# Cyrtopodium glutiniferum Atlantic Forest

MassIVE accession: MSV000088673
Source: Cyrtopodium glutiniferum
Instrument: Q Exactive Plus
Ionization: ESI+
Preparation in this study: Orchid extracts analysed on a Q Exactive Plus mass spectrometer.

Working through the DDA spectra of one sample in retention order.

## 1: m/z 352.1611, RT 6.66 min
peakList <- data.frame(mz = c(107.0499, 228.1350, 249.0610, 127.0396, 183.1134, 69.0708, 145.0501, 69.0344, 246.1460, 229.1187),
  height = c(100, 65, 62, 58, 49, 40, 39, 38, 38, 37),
  label = c("C7H7O+", NA, "C9H13O8+", "C6H7O3+", NA, "C5H9+", "C6H9O4+", "C4H5O+", NA, NA))
Annotation?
Ion formula C14H26NO9+; adduct and structure open.

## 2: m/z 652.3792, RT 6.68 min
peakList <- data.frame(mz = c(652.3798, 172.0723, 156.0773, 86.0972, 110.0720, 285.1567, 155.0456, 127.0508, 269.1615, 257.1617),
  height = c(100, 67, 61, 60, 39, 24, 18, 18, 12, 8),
  label = c("C29H50N9O8+ precursor", "C6H10N3O3+", "C6H10N3O2+", "C5H12N+", "C5H8N3+", NA, "C6H7N2O3+", "C5H7N2O2+", NA, "C11H21N4O3+"))
Which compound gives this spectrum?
Ion C29H50N9O8+, likely [M+H]+ of C29H49N9O8; structure open.

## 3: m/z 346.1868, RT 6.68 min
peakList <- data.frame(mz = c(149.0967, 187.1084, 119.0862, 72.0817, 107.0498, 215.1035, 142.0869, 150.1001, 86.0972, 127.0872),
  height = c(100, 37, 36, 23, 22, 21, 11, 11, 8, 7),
  label = c("C10H13O+", NA, "C9H11+", NA, "C7H7O+", NA, NA, NA, NA, NA))
What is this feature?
Ion formula C16H28NO7+; adduct and structure open.

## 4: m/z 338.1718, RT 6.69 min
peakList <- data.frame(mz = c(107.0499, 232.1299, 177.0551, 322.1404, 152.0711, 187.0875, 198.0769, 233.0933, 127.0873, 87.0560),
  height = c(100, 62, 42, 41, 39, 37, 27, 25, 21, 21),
  label = c("C7H7O+", "C9H18N3O4+", "C10H9O3+", NA, "C8H10NO2+", "C11H11N2O+", "C9H12NO4+", "C12H13N2O3+", "C6H11N2O+", "C3H7N2O+"))
Best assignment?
Ion C16H24N3O5+, likely [M+H]+ of C16H23N3O5; structure open. Class: Carboxylic acids and derivatives.

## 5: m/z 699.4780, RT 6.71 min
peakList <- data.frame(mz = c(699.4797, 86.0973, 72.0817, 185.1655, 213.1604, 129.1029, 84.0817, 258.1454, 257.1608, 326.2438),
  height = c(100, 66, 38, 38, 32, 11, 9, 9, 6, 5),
  label = c("C33H63N8O8+ precursor", "C5H12N+", "C4H10N+", "C10H21N2O+", "C11H21N2O2+", "C6H13N2O+", "C5H10N+", "C11H20N3O4+", NA, NA))
Best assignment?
Ion formula C33H63N8O8+; adduct and structure open. Class: Carboxylic acids and derivatives.

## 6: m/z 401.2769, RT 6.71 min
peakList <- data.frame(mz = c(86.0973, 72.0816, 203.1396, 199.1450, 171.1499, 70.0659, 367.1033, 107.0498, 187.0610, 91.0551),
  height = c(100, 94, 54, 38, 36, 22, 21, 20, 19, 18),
  label = c("C5H12N+", "C4H10N+", "C9H19N2O3+", "C10H19N2O2+", "C9H19N2O+", "C4H8N+", NA, "C7H7O+", "C8H11O5+", "C7H7+"))
Identity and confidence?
Ion C19H37N4O5+, likely [M+H]+ of C19H36N4O5; structure open.
Candidates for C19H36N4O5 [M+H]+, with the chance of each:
  CCC(C)C(NC(=O)C(NC(=O)C(N)C(C)C)C(C)C)C(=O)NC(C)C(=O)O (0.13)
  CCC(C)C(NC(=O)C(C)NC(=O)C(NC(=O)C(N)C(C)C)C(C)C)C(=O)O (in silico) (0.06)
  CC(C)CC(NC(=O)C(C)NC(=O)C(NC(=O)C(N)C(C)C)C(C)C)C(=O)O (in silico) (0.05)
  other (0.76)

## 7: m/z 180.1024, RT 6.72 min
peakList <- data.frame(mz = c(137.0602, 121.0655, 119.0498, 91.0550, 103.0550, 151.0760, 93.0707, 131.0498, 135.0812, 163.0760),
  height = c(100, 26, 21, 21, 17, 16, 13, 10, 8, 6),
  label = c("C8H9O2+", "C8H9O+", "C8H7O+", "C7H7+", "C8H7+", NA, "C7H9+", NA, "C9H11O+", "C10H11O2+"))
What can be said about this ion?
Level 3: related to the [M+H]+ ion of m-Tyramine, NCCc1cccc(O)c1, with +C2H2O (+42.0106 Da). Formula C10H13NO2, [M+H]+. The formula is firmer than the structure.

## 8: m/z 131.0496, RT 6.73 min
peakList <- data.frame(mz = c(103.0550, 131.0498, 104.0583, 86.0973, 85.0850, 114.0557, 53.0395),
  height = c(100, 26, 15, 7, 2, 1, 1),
  label = c("C8H7+", "C9H7O+ precursor", NA, NA, NA, NA, NA))
Which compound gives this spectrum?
Ion formula C9H7O+; adduct and structure open. May be an in-source fragment.

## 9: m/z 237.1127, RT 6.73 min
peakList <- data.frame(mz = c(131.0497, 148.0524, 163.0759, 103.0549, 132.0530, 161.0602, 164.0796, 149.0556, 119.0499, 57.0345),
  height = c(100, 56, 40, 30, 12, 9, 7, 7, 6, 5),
  label = c("C9H7O+", "C9H8O2+•", "C10H11O2+", "C8H7+", NA, "C10H9O2+", NA, NA, "C8H7O+", "C3H5O+"))
What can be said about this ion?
Ion formula C13H17O4+; adduct and structure open.

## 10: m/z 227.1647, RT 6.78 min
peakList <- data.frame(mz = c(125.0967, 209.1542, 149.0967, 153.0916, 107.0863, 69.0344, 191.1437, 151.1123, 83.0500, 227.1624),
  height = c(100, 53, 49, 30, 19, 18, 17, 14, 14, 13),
  label = c("C8H13O+", "C13H21O2+", "C10H13O+", "C9H13O2+", "C8H11+", "C4H5O+", "C13H19O+", "C10H15O+", "C5H7O+", NA))
What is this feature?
Ion formula C13H23O3+; adduct and structure open.

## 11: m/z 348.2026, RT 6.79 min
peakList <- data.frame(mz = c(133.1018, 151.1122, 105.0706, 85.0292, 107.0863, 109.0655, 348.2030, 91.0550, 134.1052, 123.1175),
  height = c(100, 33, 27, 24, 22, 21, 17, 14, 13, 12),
  label = c("C10H13+", "C10H15O+", "C8H9+", "C4H5O2+", "C8H11+", "C7H9O+", "C16H30NO7+ precursor", "C7H7+", NA, "C9H15+"))
Identity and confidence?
Ion C16H30NO7+, likely [M+NH4]+ of C16H26O7; structure open. Class: Prenol lipids.

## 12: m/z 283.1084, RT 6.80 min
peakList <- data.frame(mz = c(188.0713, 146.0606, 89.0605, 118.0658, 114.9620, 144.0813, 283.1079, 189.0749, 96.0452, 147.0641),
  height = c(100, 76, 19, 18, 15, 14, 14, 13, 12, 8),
  label = c("C11H10NO2+", "C9H8NO+", NA, "C8H8N+", NA, "C10H10N+", "C16H15N2O3+ precursor", NA, "C5H6NO+", NA))
Which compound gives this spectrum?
Ion formula C16H15N2O3+; adduct and structure open.
Candidates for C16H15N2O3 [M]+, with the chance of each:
  O=C(O)C(Cc1c[nH]c2ccccc12)[n+]1cccc(O)c1 (in silico) (0.23)
  other (0.77)
